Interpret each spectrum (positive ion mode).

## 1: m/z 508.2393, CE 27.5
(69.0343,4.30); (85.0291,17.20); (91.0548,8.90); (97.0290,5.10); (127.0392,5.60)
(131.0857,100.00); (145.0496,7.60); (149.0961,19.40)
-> Likely formula C22H34O12 ([M+NH4]+, ion C22H38NO12+). Estimated probability 0.98.
Ranked candidates for C22H34O12 [M+NH4]+: CC(C)(O)c1ccc(COC2OC(COC3OC(CO)C(O)C(O)C3O)C(O)C(O)C2O)cc1 (in silico) (14%) | CC(C)(O)c1ccc(COC2OC(CO)C(O)C(O)C2OC2OC(CO)C(O)C(O)C2O)cc1 (in silico) (4%) | other (82%)
Peak formulas, by exact mass: 69.0343 C4H5O+ | 85.0291 C4H5O2+ | 91.0548 C7H7+ | 97.0290 C5H5O2+ | 127.0392 C6H7O3+ | 131.0857 C10H11+ | 145.0496 C6H9O4+ | 149.0961 C10H13O+

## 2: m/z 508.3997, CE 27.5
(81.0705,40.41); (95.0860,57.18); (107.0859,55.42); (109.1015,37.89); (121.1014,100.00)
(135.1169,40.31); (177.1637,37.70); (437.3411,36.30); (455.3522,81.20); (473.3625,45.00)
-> Level 3: related to the [M+NH4]+ ion of alisol A 24-acetate, CC(=O)OC(C(O)CC(C)C1=C2CC(O)C3C4(C)CCC(=O)C(C)(C)C4CCC3(C)C2(C)CC1)C(C)(C)O, with -C2H2O (-42.0106 Da). Ion C30H54NO5+, neutral C30H50O5. Probably an acetyl group removed; the site is not known. Treat the relationship as a lead only.
Peak formulas, by exact mass: 81.0705 C6H9+ | 95.0860 C7H11+ | 107.0859 C8H11+ | 109.1015 C8H13+ | 121.1014 C9H13+ | 135.1169 C10H15+ | 177.1637 C13H21+ | 437.3411 C30H45O2+ loss of H9NO3 | 455.3522 C30H47O3+ loss of 2 H2O + NH3 | 473.3625 C30H49O4+ loss of H2O + NH3

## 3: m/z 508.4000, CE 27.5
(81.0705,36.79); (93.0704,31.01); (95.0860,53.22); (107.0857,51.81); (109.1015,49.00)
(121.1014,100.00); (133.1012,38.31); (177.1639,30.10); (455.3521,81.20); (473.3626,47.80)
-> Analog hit: alisol A 24-acetate | CC(=O)OC(C(O)CC(C)C1=C2CC(O)C3C4(C)CCC(=O)C(C)(C)C4CCC3(C)C2(C)CC1)C(C)(C)O | [M+NH4]+ | delta -42.0106 | -C2H2O. Ion C30H54NO5+, neutral C30H50O5. Probably an acetyl group removed; the site is not known. The link is tentative.
Peak formulas, by exact mass: 81.0705 C6H9+ | 93.0704 C7H9+ | 95.0860 C7H11+ | 107.0857 C8H11+ | 109.1015 C8H13+ | 121.1014 C9H13+ | 133.1012 C10H13+ | 177.1639 C13H21+ | 455.3521 C30H47O3+ loss of 2 H2O + NH3 | 473.3626 C30H49O4+ loss of H2O + NH3

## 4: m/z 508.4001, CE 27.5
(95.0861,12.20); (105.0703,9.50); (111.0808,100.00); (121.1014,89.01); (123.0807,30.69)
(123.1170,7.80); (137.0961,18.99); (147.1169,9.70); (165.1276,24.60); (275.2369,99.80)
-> Tentative composition C30H54NO5+. Estimated probability 0.79.
Peak formulas, by exact mass: 95.0861 C7H11+ | 105.0703 C8H9+ | 111.0808 C7H11O+ | 121.1014 C9H13+ | 123.0807 C8H11O+ | 123.1170 C9H15+ | 137.0961 C9H13O+ | 147.1169 C11H15+ | 165.1276 C11H17O+ | 275.2369 C19H31O+

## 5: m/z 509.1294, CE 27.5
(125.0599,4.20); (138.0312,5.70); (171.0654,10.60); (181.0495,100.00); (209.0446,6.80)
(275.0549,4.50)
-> The ion is C23H25O13+. Estimated probability 1.00.
Peak formulas, by exact mass: 125.0599 C7H9O2+ | 171.0654 C8H11O4+ | 181.0495 C9H9O4+ | 209.0446 C10H9O5+ | 275.0549 C14H11O6+

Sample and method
Organism listed for the study: Ardisia japonica
MS platform: Q Exactive
Dataset: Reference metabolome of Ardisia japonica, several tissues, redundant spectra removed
